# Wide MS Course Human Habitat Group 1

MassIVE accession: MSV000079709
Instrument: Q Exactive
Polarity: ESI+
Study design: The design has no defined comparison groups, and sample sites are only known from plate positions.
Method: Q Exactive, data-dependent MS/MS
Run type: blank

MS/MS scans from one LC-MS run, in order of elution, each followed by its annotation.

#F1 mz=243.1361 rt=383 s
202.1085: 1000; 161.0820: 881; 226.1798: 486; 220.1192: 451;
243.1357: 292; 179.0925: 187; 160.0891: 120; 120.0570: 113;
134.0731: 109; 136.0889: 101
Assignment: Composition C12H15N6+; not identified further. This ion alone may not settle the call. (p = 0.90).
Peak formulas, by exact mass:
  243.1357 C12H15N6+ precursor
  202.1085 C10H12N5+ (C2H3N lost)
  161.0820 C8H9N4+ (C4H6N2 lost)

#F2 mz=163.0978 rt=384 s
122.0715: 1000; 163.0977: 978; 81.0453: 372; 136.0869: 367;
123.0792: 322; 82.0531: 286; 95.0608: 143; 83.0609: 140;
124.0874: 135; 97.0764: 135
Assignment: Composition C8H11N4+; not identified further. (p = 1.00).
Peak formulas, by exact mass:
  163.0977 C8H11N4+ precursor
  136.0869 C7H10N3+ (HCN lost)
  124.0874 C6H10N3+ (C2HN lost)
  123.0792 C6H9N3+•
  122.0715 C6H8N3+ (C2H3N lost)
  97.0764 C5H9N2+ (C3H2N2 lost)
  95.0608 C5H7N2+ (C3H4N2 lost)
  83.0609 C4H7N2+ (C4H4N2 lost)
  81.0453 C4H5N2+ (C4H6N2 lost)

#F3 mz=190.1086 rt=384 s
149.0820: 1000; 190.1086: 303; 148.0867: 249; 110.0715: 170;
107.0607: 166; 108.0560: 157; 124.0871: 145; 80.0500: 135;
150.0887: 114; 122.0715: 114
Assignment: Composition C9H12N5+; not identified further. (p = 0.97).
Peak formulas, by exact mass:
  190.1086 C9H12N5+ precursor
  149.0820 C7H9N4+ (C2H3N lost)
  148.0867 C8H10N3+ (CH2N2 lost)
  124.0871 C6H10N3+ (C3H2N2 lost)
  122.0715 C6H8N3+ (C3H4N2 lost)
  110.0715 C5H8N3+ (C4H4N2 lost)
  108.0560 C5H6N3+ (C4H6N2 lost)
  107.0607 C6H7N2+ (C3H5N3 lost)
  80.0500 C5H6N+

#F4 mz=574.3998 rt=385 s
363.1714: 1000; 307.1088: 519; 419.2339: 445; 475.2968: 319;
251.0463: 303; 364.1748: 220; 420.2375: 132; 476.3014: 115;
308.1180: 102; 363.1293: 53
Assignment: Unknown.

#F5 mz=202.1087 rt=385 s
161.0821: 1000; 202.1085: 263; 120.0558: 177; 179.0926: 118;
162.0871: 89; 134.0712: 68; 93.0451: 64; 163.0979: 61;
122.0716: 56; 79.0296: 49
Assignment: Composition C10H12N5+; not identified further. (p = 0.99).
Peak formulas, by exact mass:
  202.1085 C10H12N5+ precursor
  163.0979 C8H11N4+ (C2HN lost)
  161.0821 C8H9N4+ (C2H3N lost)
  134.0712 C7H8N3+ (C3H4N2 lost)
  122.0716 C6H8N3+ (C4H4N2 lost)
  120.0558 C6H6N3+ (C4H6N2 lost)
  93.0451 C5H5N2+
  79.0296 C4H3N2+

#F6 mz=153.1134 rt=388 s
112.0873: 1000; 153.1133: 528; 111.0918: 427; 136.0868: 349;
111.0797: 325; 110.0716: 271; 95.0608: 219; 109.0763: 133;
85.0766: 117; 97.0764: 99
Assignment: Composition C7H13N4+; not identified further. (p = 1.00).
Peak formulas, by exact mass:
  153.1133 C7H13N4+ precursor
  136.0868 C7H10N3+ (NH3 lost)
  112.0873 C5H10N3+ (C2H3N lost)
  111.0918 C6H11N2+ (CH2N2 lost)
  110.0716 C5H8N3+ (C2H5N lost)
  109.0763 C6H9N2+ (CH4N2 lost)
  97.0764 C5H9N2+ (C2H4N2 lost)
  95.0608 C5H7N2+ (C2H6N2 lost)
  85.0766 C4H9N2+ (C3H4N2 lost)

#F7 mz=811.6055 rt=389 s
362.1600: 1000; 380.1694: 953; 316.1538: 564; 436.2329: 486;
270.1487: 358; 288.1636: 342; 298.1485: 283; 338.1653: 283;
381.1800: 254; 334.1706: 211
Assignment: Unassigned.

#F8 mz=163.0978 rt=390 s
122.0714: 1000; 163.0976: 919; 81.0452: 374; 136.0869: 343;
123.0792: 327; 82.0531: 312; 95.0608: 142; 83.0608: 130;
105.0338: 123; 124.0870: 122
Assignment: Composition C8H11N4+; not identified further. (p = 1.00).
Peak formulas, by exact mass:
  163.0976 C8H11N4+ precursor
  136.0869 C7H10N3+ (HCN lost)
  124.0870 C6H10N3+ (C2HN lost)
  123.0792 C6H9N3+•
  122.0714 C6H8N3+ (C2H3N lost)
  95.0608 C5H7N2+ (C3H4N2 lost)
  83.0608 C4H7N2+ (C4H4N2 lost)
  81.0452 C4H5N2+ (C4H6N2 lost)

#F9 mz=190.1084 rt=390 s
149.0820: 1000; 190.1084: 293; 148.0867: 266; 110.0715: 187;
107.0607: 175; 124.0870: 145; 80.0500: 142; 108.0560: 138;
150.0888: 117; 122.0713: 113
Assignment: Composition C9H12N5+; not identified further. (p = 0.97).
Peak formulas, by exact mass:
  190.1084 C9H12N5+ precursor
  149.0820 C7H9N4+ (C2H3N lost)
  148.0867 C8H10N3+ (CH2N2 lost)
  124.0870 C6H10N3+ (C3H2N2 lost)
  122.0713 C6H8N3+ (C3H4N2 lost)
  110.0715 C5H8N3+ (C4H4N2 lost)
  108.0560 C5H6N3+ (C4H6N2 lost)
  107.0607 C6H7N2+ (C3H5N3 lost)
  80.0500 C5H6N+

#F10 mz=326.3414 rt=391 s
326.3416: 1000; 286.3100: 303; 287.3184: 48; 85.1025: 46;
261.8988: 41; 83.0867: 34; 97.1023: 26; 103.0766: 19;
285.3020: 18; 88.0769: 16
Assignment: Ion C21H44NO+, likely [M+H]+ of C21H43NO; structure open. (p = 0.91).
Peak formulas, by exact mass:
  326.3416 C21H44NO+ precursor
  286.3100 C18H40NO+ (C3H4 lost)
  97.1023 C7H13+
  88.0769 C4H10NO+

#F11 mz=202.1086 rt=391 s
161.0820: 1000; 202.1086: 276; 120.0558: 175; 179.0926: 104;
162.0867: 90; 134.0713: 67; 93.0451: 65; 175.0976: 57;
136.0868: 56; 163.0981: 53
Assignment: Composition C10H12N5+; not identified further. (p = 0.99).
Peak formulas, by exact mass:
  202.1086 C10H12N5+ precursor
  175.0976 C9H11N4+ (HCN lost)
  163.0981 C8H11N4+ (C2HN lost)
  161.0820 C8H9N4+ (C2H3N lost)
  136.0868 C7H10N3+ (C3H2N2 lost)
  134.0713 C7H8N3+ (C3H4N2 lost)
  120.0558 C6H6N3+ (C4H6N2 lost)
  93.0451 C5H5N2+

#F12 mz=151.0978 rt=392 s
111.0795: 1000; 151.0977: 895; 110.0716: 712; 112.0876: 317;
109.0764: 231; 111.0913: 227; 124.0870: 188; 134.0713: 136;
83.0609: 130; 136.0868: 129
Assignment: Composition C7H11N4+; not identified further. (p = 0.99).
Peak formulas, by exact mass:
  151.0977 C7H11N4+ precursor
  134.0713 C7H8N3+ (NH3 lost)
  124.0870 C6H10N3+ (HCN lost)
  112.0876 C5H10N3+ (C2HN lost)
  111.0913 C6H11N2+ (CN2 lost)
  110.0716 C5H8N3+ (C2H3N lost)
  109.0764 C6H9N2+ (CH2N2 lost)
  83.0609 C4H7N2+ (C3H4N2 lost)

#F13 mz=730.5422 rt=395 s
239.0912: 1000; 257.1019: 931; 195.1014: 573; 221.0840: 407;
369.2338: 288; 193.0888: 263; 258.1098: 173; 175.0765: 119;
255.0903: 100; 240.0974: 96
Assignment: Unknown.

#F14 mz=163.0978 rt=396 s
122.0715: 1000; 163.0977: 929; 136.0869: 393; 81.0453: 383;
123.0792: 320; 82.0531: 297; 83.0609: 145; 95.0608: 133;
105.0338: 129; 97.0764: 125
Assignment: Composition C8H11N4+; not identified further. (p = 1.00).
Peak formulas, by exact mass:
  163.0977 C8H11N4+ precursor
  136.0869 C7H10N3+ (HCN lost)
  123.0792 C6H9N3+•
  122.0715 C6H8N3+ (C2H3N lost)
  97.0764 C5H9N2+ (C3H2N2 lost)
  95.0608 C5H7N2+ (C3H4N2 lost)
  83.0609 C4H7N2+ (C4H4N2 lost)
  81.0453 C4H5N2+ (C4H6N2 lost)

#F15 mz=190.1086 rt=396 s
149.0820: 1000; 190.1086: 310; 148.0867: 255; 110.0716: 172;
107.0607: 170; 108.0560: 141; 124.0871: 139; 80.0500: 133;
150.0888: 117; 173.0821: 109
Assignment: Composition C9H12N5+; not identified further. (p = 0.97).
Peak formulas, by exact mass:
  190.1086 C9H12N5+ precursor
  173.0821 C9H9N4+ (NH3 lost)
  149.0820 C7H9N4+ (C2H3N lost)
  148.0867 C8H10N3+ (CH2N2 lost)
  124.0871 C6H10N3+ (C3H2N2 lost)
  110.0716 C5H8N3+ (C4H4N2 lost)
  108.0560 C5H6N3+ (C4H6N2 lost)
  107.0607 C6H7N2+ (C3H5N3 lost)
  80.0500 C5H6N+

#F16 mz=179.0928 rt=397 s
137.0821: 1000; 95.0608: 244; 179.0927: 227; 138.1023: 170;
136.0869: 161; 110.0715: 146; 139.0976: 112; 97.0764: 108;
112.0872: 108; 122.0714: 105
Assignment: Composition C8H11N4O+; not identified further. (p = 0.96).
Peak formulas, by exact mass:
  179.0927 C8H11N4O+ precursor
  137.0821 C6H9N4+ (C2H2O lost)
  136.0869 C7H10N3+ (HNCO lost)
  122.0714 C6H8N3+ (C2H3NO lost)
  112.0872 C5H10N3+ (C3HNO lost)
  110.0715 C5H8N3+ (C3H3NO lost)
  97.0764 C5H9N2+ (C3H2N2O lost)
  95.0608 C5H7N2+ (C3H4N2O lost)

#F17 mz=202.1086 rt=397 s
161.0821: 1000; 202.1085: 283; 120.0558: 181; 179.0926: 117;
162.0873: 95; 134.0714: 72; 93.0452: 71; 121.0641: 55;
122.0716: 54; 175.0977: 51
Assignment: Composition C10H12N5+; not identified further. (p = 0.99).
Peak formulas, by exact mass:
  202.1085 C10H12N5+ precursor
  175.0977 C9H11N4+ (HCN lost)
  161.0821 C8H9N4+ (C2H3N lost)
  134.0714 C7H8N3+ (C3H4N2 lost)
  122.0716 C6H8N3+ (C4H4N2 lost)
  120.0558 C6H6N3+ (C4H6N2 lost)
  93.0452 C5H5N2+

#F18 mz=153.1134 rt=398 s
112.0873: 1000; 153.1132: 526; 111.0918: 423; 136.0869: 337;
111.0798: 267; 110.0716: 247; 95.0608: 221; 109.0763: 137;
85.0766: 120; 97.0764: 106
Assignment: Composition C7H13N4+; not identified further. (p = 1.00).
Peak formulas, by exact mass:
  153.1132 C7H13N4+ precursor
  136.0869 C7H10N3+ (NH3 lost)
  112.0873 C5H10N3+ (C2H3N lost)
  111.0918 C6H11N2+ (CH2N2 lost)
  110.0716 C5H8N3+ (C2H5N lost)
  109.0763 C6H9N2+ (CH4N2 lost)
  97.0764 C5H9N2+ (C2H4N2 lost)
  95.0608 C5H7N2+ (C2H6N2 lost)
  85.0766 C4H9N2+ (C3H4N2 lost)

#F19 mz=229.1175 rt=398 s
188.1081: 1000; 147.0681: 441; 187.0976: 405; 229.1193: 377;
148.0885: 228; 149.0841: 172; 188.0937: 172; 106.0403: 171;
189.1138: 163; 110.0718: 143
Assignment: No annotation.

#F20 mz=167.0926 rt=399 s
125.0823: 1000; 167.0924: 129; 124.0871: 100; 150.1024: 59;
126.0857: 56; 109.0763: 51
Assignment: Ion C7H11N4O+, likely [M+H]+ of C7H10N4O; structure open. Likely class: Organonitrogen compounds. (p = 0.95).
Structure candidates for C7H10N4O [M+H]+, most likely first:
  CC(=O)Nc1nc(C)nc(C)n1 (in silico) (0.06)
  CC(=O)Nc1nnc(C)c(C)n1 (in silico) (0.05)
  N-[6-(methylamino)pyrimidin-4-yl]acetamide, CNc1cc(NC(C)=O)ncn1 (0.04)
  other (0.85)
Peak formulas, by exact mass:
  167.0924 C7H11N4O+ precursor
  125.0823 C5H9N4+ (C2H2O lost)
  124.0871 C6H10N3+ (HNCO lost)
  109.0763 C6H9N2+ (CH2N2O lost)
